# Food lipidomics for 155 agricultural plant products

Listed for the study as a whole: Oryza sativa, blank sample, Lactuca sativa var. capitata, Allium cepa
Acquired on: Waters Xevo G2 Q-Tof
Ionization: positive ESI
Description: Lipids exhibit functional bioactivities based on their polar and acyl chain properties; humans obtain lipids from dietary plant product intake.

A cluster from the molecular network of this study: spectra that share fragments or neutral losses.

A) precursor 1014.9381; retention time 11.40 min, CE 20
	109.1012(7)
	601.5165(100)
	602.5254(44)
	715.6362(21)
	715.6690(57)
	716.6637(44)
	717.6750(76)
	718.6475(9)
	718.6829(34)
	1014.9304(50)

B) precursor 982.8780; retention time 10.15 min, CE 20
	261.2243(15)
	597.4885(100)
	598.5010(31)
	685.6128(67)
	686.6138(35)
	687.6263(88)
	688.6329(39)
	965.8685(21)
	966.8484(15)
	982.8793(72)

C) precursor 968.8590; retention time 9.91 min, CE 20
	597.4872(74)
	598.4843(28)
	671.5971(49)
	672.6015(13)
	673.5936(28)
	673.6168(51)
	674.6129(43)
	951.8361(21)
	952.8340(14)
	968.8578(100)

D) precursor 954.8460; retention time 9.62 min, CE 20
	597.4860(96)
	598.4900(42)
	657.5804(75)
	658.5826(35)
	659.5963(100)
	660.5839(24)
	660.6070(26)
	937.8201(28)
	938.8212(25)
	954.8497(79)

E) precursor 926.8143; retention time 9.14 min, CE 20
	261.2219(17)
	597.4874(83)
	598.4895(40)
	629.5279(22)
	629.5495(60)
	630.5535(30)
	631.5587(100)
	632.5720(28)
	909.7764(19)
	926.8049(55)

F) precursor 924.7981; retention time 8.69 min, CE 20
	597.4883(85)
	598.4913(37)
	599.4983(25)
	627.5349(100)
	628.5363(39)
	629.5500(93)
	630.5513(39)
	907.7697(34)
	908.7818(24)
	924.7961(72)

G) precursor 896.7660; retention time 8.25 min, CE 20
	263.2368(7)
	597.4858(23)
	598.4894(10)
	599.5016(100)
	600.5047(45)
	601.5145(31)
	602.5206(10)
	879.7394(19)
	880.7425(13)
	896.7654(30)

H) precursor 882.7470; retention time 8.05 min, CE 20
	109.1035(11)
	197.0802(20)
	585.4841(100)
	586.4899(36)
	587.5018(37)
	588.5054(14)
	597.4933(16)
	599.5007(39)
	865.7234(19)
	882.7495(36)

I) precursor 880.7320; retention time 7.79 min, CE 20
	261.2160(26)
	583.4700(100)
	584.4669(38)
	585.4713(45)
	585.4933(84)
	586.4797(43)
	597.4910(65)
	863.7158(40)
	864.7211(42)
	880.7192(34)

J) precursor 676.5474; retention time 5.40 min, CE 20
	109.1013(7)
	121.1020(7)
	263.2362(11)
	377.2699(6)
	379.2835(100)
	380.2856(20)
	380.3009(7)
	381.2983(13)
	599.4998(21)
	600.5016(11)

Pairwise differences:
F - G: 28.0321 (+C2H4)
D - F: 30.0479 (+C2H6)
F - H: 42.0511 (+C3H6)
E - F: 2.0162 (+H2)
C - F: 44.0609 (+C3H8)
B - F: 58.0799 (+C4H10)
F - I: 44.0661 (+C3H8)
G - J: 220.2186 (+C16H28)
A - G: 118.1721 (+C8H22)

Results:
F: [M+NH4]+ of TG 56:6, C59H102O6 (rule-based lipid annotation).
G: triacylglycerol; TG 54:6; C57H98O6; [M+NH4]+.
D: Ion formula C61H112NO6+; adduct and structure open. Class: Glycerolipids.
H: triacylglycerol; TG 53:6; C56H96O6; [M+NH4]+.
E: C59H108NO6+ fits the precursor and fragments; [M+NH4]+ of C59H104O6. Structure not assigned.
C: Ion formula C62H114NO6+; adduct and structure open. Class: Glycerolipids.
B: Ion formula C63H116NO6+; adduct and structure open. Class: Glycerolipids. Estimated probability 1.00.
I: Ion formula C56H98NO6+; adduct and structure open. Class: Glycerolipids.
J: Fragment formulas: 600.5016 C38H66NO4+, 381.2983 C23H41O4+, 380.3009 C19H42NO6+, 379.2835 C23H39O4+, 263.2362 C18H31O+, 121.1020 C9H13+. Best ion formula, uncertain: C41H74NO6+.
A: Precursor ion composition C65H124NO6+; no structure assigned.
